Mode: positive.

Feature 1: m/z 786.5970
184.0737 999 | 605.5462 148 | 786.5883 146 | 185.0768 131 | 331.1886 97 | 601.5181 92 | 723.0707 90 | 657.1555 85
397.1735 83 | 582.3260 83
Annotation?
Best ion formula, uncertain: C44H85NO8P+. Class: Glycerophospholipids. Confidence 0.90. RT 399 s.
Peaks: 605.5462 = C39H73O4+; 601.5181 = C39H69O4+

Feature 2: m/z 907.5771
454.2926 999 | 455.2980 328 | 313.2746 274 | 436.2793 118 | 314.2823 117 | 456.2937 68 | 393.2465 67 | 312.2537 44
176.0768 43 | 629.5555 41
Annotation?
Ion formula C42H89N2O14P2+; adduct and structure open. Class: Glycerophospholipids. Confidence 1.00. RT 401 s.
Peaks: 314.2823 = C22H36N+; 312.2537 = C18H34NO3+

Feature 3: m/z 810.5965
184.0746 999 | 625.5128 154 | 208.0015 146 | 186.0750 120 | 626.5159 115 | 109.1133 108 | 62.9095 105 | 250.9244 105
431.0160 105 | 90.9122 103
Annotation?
Level 3: PC 38:4 | C46H84NO8P | [M+H]+. RT 419 s.
Peaks: 186.0750 = C8H12NO4+; 184.0746 = C12H10NO+

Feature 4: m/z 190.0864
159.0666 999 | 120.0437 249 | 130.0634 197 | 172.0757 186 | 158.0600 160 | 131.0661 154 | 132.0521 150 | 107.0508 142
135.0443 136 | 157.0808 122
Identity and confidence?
C11H12NO2+; most likely C11H11NO2 as [M+H]+. No structure assigned. Confidence 0.95. RT 213 s.
Candidates for C11H11NO2 [M+H]+, with the chance of each: 2-(2-hydroxyethyl)-1H-quinolin-4-one, O=c1cc(CCO)[nH]c2ccccc12 0.27; none of these 0.73
Peaks: 172.0757 = C11H10NO+ loss of H2O; 158.0600 = C10H8NO+ loss of CH4O; 135.0443 = C8H7O2+ loss of C3H5N; 130.0634 = C9H8N+ loss of C2H4O2; 120.0437 = C7H6NO+ loss of C4H6O

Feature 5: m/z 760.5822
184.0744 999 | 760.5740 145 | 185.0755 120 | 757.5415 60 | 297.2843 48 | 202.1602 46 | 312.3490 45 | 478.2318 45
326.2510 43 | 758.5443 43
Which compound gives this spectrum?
PC 34:1, C42H82NO8P, [M+H]+; phosphatidylcholine by its class-specific fragments. RT 701 s.
Peaks: 760.5740 = C42H83NO8P+ precursor; 184.0744 = C12H10NO+

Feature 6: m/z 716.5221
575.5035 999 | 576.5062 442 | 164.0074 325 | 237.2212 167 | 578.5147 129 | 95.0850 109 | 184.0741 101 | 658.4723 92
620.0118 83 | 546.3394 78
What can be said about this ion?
Ion formula C39H75NO8P+; adduct and structure open. Class: Glycerophospholipids. Confidence 0.99. RT 628 s.
Peaks: 578.5147 = C36H68NO4+; 575.5035 = C37H67O4+; 237.2212 = C16H29O+; 95.0850 = C7H11+

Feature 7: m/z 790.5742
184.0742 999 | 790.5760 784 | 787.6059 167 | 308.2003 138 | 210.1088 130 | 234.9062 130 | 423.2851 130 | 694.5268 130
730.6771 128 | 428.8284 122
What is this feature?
[M+H]+ of PC O-38:7, C46H80NO7P (rule-based lipid annotation). RT 725 s.
Peaks: 790.5760 = C46H81NO7P+ precursor; 694.5268 = C44H73NO3P+ loss of C2H8O4; 308.2003 = C21H26NO+

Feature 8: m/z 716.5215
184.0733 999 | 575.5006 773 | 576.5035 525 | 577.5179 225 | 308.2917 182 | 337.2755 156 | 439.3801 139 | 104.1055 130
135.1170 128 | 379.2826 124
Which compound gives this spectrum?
Ion formula C39H75NO8P+; adduct and structure open. Class: Glycerophospholipids. Confidence 0.99. RT 485 s.
Peaks: 577.5179 = C37H69O4+; 575.5006 = C37H67O4+; 439.3801 = C27H51O4+; 379.2826 = C23H39O4+; 308.2917 = C20H38NO+; 184.0733 = C5H15NO4P+; 135.1170 = C10H15+; 104.1055 = C5H14NO+

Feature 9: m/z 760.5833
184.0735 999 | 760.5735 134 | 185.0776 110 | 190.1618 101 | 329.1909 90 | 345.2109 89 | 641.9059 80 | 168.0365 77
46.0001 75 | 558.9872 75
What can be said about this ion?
Fragments are those of a phosphatidylcholine. Mass fits PC 34:1, C42H82NO8P, as [M+H]+. RT 395 s.
Peaks: 760.5735 = C42H83NO8P+ precursor; 329.1909 = C24H25O+

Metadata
Source given for the study: Homo sapiens
MS platform: maXis
Preparation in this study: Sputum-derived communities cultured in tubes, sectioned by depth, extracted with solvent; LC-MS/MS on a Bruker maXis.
Run details: material: sputum culture section
Data set: 3D WinCF Tubes
Repository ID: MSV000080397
